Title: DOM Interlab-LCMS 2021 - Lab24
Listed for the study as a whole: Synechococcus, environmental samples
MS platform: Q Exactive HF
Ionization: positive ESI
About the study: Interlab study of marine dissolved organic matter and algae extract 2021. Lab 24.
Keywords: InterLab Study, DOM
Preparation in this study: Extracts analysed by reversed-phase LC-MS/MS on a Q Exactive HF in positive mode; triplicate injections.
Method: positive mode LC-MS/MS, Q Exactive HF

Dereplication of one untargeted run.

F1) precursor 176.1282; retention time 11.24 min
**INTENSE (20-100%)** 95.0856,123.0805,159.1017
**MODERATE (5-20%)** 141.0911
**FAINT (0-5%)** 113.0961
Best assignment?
Likely formula C8H14O3 ([M+NH4]+, ion C8H18NO3+).

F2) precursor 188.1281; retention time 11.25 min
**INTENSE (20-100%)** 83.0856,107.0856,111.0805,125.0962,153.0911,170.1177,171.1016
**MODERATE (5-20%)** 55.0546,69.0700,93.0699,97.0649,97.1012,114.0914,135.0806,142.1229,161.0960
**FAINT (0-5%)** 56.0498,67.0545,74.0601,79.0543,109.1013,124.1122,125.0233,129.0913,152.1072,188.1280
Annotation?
Composition C9H18NO3+; not identified further. Likely class: Fatty Acyls.

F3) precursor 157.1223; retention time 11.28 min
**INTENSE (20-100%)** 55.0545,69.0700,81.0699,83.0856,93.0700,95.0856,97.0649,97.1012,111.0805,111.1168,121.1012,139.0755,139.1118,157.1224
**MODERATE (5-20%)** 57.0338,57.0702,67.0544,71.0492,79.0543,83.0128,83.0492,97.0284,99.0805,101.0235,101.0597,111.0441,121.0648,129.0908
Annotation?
Likely formula C9H16O2 ([M+H]+, ion C9H17O2+).
